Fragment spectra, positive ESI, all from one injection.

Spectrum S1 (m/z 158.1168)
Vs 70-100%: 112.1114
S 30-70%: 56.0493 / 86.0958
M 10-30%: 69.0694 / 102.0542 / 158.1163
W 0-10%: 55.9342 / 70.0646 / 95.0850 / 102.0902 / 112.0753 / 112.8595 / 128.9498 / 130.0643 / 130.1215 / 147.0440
C8H16NO2+; most likely C8H15NO2 as [M+H]+. No structure assigned. RT 5.2 min.
Candidates for C8H15NO2 [M+H]+, with the chance of each: 2-(ethenylamino)-4-methylpentanoic acid, C=CNC(CC(C)C)C(=O)O: 0.13; 2-methyl-4-(2-methylpropyl)-1,3-oxazolidin-5-one, CC(C)CC1NC(C)OC1=O: 0.04; something else: 0.83
Peaks: 56.0493 C3H6N+ loss of C5H10O2; 69.0694 C5H9+ loss of C3H7NO2; 70.0646 C4H8N+ loss of C4H8O2; 86.0958 C5H12N+ loss of C3H4O2; 95.0850 C7H11+ loss of CH5NO2; 102.0542 C4H8NO2+ loss of C4H8; 102.0902 C5H12NO+ loss of C3H4O; 112.0753 C6H10NO+ loss of C2H6O; 112.1114 C7H14N+ loss of CH2O2; 130.1215 C7H16NO+ loss of CO; 158.1163 precursor

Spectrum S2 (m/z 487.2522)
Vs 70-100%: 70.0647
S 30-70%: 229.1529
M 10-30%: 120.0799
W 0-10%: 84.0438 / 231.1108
Composition C25H35N4O6+; not identified further. RT 5.2 min.
Peaks: 70.0647 C4H8N+; 120.0799 C8H10N+; 229.1529 C11H21N2O3+

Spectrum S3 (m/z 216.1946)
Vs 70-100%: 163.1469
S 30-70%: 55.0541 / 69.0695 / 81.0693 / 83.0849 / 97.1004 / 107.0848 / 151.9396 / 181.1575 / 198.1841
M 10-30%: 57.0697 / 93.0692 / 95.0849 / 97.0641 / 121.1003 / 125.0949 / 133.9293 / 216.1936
Composition C12H26NO2+; not identified further. RT 5.3 min.
Peaks: 55.0541 C4H7+ loss of C8H19NO2; 57.0697 C4H9+ loss of C8H17NO2; 69.0695 C5H9+ loss of C7H17NO2; 81.0693 C6H9+ loss of C6H17NO2; 83.0849 C6H11+ loss of C6H15NO2; 93.0692 C7H9+ loss of C5H17NO2; 95.0849 C7H11+ loss of C5H15NO2; 97.0641 C6H9O+ loss of C6H17NO; 97.1004 C7H13+ loss of C5H13NO2; 107.0848 C8H11+ loss of C4H15NO2; 121.1003 C9H13+ loss of C3H13NO2; 163.1469 C12H19+ loss of 2 H2O + NH3; 181.1575 C12H21O+ loss of H2O + NH3; 198.1841 C12H24NO+ loss of H2O; 216.1936 precursor

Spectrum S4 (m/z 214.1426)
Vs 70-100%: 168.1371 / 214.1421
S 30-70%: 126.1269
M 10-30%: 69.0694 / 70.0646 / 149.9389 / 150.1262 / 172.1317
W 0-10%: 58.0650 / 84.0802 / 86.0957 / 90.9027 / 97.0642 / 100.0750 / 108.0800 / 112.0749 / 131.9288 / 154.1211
C11H20NO3+; most likely C11H19NO3 as [M+H]+. No structure assigned. RT 5.3 min.
Candidates for C11H19NO3 [M+H]+, with the chance of each: 4-methyl-2-[[(Z)-4-oxopent-2-en-2-yl]amino]pentanoic acid, CC(=O)C=C(C)NC(CC(C)C)C(=O)O: 0.30; CCC(C)C(NC(C)=CC(C)=O)C(=O)O (in silico): 0.03; something else: 0.67
Peaks: 58.0650 C3H8N+ loss of C8H12O3; 69.0694 C5H9+ loss of C6H11NO3; 70.0646 C4H8N+ loss of C7H12O3; 84.0802 C5H10N+ loss of C6H10O3; 86.0957 C5H12N+ loss of C6H8O3; 100.0750 C5H10NO+ loss of C6H10O2; 108.0800 C7H10N+ loss of C4H10O3; 112.0749 C6H10NO+ loss of C5H10O2; 126.1269 C8H16N+ loss of C3H4O3; 150.1262 C10H16N+ loss of CH2O2 + H2O; 154.1211 C9H16NO+ loss of C2H4O2; 168.1371 C10H18NO+ loss of CH2O2; 172.1317 C9H18NO2+ loss of C2H2O; 214.1421 precursor

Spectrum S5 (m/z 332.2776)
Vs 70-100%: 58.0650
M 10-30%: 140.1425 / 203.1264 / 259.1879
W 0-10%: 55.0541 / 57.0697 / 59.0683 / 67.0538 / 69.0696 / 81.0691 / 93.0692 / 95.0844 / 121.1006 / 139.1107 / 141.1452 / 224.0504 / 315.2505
Composition C18H38NO4+; not identified further. RT 5.3 min.
Peaks: 55.0541 C4H7+; 69.0696 C5H9+; 81.0691 C6H9+; 93.0692 C7H9+; 121.1006 C9H13+; 139.1107 C9H15O+ loss of C9H23NO3; 203.1264 C10H19O4+ loss of C8H19N; 259.1879 C14H27O4+ loss of C4H11N

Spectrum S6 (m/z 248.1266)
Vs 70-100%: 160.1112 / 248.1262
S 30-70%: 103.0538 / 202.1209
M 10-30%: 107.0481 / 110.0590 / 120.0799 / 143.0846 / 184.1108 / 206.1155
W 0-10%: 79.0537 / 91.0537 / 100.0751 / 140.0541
C14H18NO3+; most likely C14H17NO3 as [M+H]+. No structure assigned. Class: Carboxylic acids and derivatives. RT 5.3 min.
Candidates for C14H17NO3 [M+H]+, with the chance of each: 2-(4-oxopent-2-en-2-ylamino)-3-phenylpropanoic acid, CC(=O)C=C(C)NC(Cc1ccccc1)C(=O)O: 0.44; something else: 0.56
Peaks: 79.0537 C6H7+ loss of C8H11NO3; 91.0537 C7H7+ loss of C7H11NO3; 100.0751 C5H10NO+ loss of C9H8O2; 103.0538 C8H7+ loss of C6H11NO3; 107.0481 C7H7O+ loss of C7H11NO2; 110.0590 C6H8NO+ loss of C8H10O2; 120.0799 C8H10N+ loss of C6H8O3; 143.0846 C11H11+ loss of C3H7NO3; 160.1112 C11H14N+ loss of C3H4O3; 184.1108 C13H14N+ loss of CH2O2 + H2O; 202.1209 C13H16NO+ loss of CH2O2; 206.1155 C12H16NO2+ loss of C2H2O; 248.1262 precursor

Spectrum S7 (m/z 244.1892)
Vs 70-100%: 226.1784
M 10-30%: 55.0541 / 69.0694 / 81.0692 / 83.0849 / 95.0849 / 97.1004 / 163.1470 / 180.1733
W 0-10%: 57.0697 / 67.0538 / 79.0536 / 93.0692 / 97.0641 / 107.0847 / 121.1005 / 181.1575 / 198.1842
C13H26NO3+; most likely C13H25NO3 as [M+H]+. No structure assigned. RT 5.5 min.
Candidates for C13H25NO3 [M+H]+, with the chance of each: 13-amino-13-oxotridecanoic acid, NC(=O)CCCCCCCCCCCC(=O)O (in silico): 0.21; something else: 0.79
Peaks: 55.0541 C4H7+ loss of C9H19NO3; 57.0697 C4H9+ loss of C9H17NO3; 67.0538 C5H7+ loss of C8H19NO3; 69.0694 C5H9+ loss of C8H17NO3; 79.0536 C6H7+ loss of C7H19NO3; 81.0692 C6H9+ loss of C7H17NO3; 83.0849 C6H11+ loss of C7H15NO3; 93.0692 C7H9+ loss of C6H17NO3; 95.0849 C7H11+ loss of C6H15NO3; 97.0641 C6H9O+ loss of C7H17NO2; 97.1004 C7H13+ loss of C6H13NO3; 107.0847 C8H11+ loss of C5H15NO3; 121.1005 C9H13+ loss of C4H13NO3; 163.1470 C12H19+ loss of CH7NO3; 180.1733 C12H22N+ loss of CH2O2 + H2O; 181.1575 C12H21O+ loss of CH5NO2; 198.1842 C12H24NO+ loss of CH2O2; 226.1784 C13H24NO2+ loss of H2O

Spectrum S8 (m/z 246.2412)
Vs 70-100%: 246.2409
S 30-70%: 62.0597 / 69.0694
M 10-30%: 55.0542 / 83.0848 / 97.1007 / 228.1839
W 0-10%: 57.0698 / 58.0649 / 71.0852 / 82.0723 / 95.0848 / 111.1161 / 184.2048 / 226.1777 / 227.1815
C14H32NO2+; most likely C14H31NO2 as [M+H]+. No structure assigned. RT 5.5 min.
Candidates for C14H31NO2 [M+H]+, with the chance of each: 2-(2-hydroxyethylamino)dodecan-1-ol, CCCCCCCCCCC(CO)NCCO: 0.17; 1-(2-hydroxyethylamino)dodecan-1-ol, CCCCCCCCCCCC(O)NCCO: 0.05; something else: 0.78
Peaks: 55.0542 C4H7+ loss of C10H25NO2; 57.0698 C4H9+ loss of C10H23NO2; 58.0649 C3H8N+ loss of C11H24O2; 62.0597 C2H8NO+ loss of C12H24O; 69.0694 C5H9+ loss of C9H23NO2; 71.0852 C5H11+ loss of C9H21NO2; 83.0848 C6H11+ loss of C8H21NO2; 95.0848 C7H11+ loss of C7H21NO2; 97.1007 C7H13+ loss of C7H19NO2; 111.1161 C8H15+ loss of C6H17NO2; 184.2048 C12H26N+ loss of C2H6O2; 246.2409 precursor

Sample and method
Species: Homo sapiens
Mass spectrometer: Q Exactive
Clinical group: cystic fibrosis
Treatment: before Trikafta
Dataset: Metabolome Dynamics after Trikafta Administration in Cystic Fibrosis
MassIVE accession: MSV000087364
